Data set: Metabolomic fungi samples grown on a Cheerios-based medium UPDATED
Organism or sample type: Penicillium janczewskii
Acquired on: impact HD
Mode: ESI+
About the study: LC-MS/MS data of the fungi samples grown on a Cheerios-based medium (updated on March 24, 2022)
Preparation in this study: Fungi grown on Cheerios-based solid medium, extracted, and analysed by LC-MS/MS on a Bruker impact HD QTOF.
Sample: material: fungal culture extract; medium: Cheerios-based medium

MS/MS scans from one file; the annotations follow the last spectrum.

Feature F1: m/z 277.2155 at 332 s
77.0378 209 C6H5+
79.0540 528 C6H7+
81.0693 170 C6H9+
91.0531 655 C7H7+
93.0687 999 C7H9+
94.0741 78
95.0481 142 C6H7O+
95.0842 134 C7H11+
105.0425 263
105.0684 237
107.0841 452 C8H11+
109.0996 139
119.0850 199 C9H11+
121.1008 183 C9H13+
133.0997 151 C10H13+
135.1159 374 C10H15+
147.1155 123 C11H15+
275.0529 373
Feature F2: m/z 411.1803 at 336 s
271.0593 35 C15H11O5+
311.0911 49 C18H15O5+
327.1226 503 C19H19O5+ (C5H8O lost)
328.1255 113
351.1222 47 C21H19O5+ (C3H8O lost)
353.1381 51 C21H21O5+ (C3H6O lost)
378.1470 49
393.1699 856 C24H25O5+ (H2O lost)
394.1733 204
411.1804 999 C24H27O6+ precursor
Feature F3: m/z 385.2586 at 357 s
79.0530 104 C6H7+
81.0688 50 C6H9+
97.0637 48 C6H9O+
107.0479 91 C7H7O+
109.0631 599
125.0583 178 C7H9O2+
135.0433 121 C8H7O2+
137.0586 100 C8H9O2+
153.0534 459 C8H9O3+
154.0574 76
171.0641 60 C8H11O4+
181.0487 999 C9H9O4+
182.0510 76
199.0592 41 C9H11O5+
255.1187 53
Feature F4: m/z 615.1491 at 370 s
123.0411 111
137.0549 79
276.1959 115
278.2103 233
327.1218 377 C19H19O5+
328.1254 91
343.1179 427 C19H19O6+
407.2396 119
551.1364 141 C32H23O9+ (CH2O2 + H2O lost)
553.1462 86 C32H25O9+ (CH2O3 lost)
554.1556 79
569.1437 220 C32H25O10+ (CH2O2 lost)
571.1588 191 C32H27O10+ (CO2 lost)
579.1260 144 C33H23O10+ (2 H2O lost)
597.1405 999 C33H25O11+ (H2O lost)
598.1423 436
599.1472 87
615.1467 171 C33H27O12+ precursor

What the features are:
F1 (277.2155): The ion is C18H29O2+. Class: Fatty Acyls.
F2 (411.1803): Likely formula C24H26O6 ([M+H]+, ion C24H27O6+).
F3 (385.2586): Likely formula C21H36O6 ([M+H]+, ion C21H37O6+).
Ranked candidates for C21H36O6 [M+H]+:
  tributyl cyclohexane-1,2,3-tricarboxylate, CCCCOC(=O)C1CCCC(C(=O)OCCCC)C1C(=O)OCCCC: 22%
  tributyl cyclohexane-1,2,4-tricarboxylate, CCCCOC(=O)C1CCC(C(=O)OCCCC)C(C(=O)OCCCC)C1: 15%
  tris(2-methylpropyl) cyclohexane-1,2,3-tricarboxylate, CC(C)COC(=O)C1CCCC(C(=O)OCC(C)C)C1C(=O)OCC(C)C: 9%
  tributyl cyclohexane-1,3,5-tricarboxylate, CCCCOC(=O)C1CC(C(=O)OCCCC)CC(C(=O)OCCCC)C1: 6%
  tris(2-methylpropyl) cyclohexane-1,2,4-tricarboxylate, CC(C)COC(=O)C1CCC(C(=O)OCC(C)C)C(C(=O)OCC(C)C)C1: 6%
  other: 42%
F4 (615.1491): The ion is C33H27O12+.
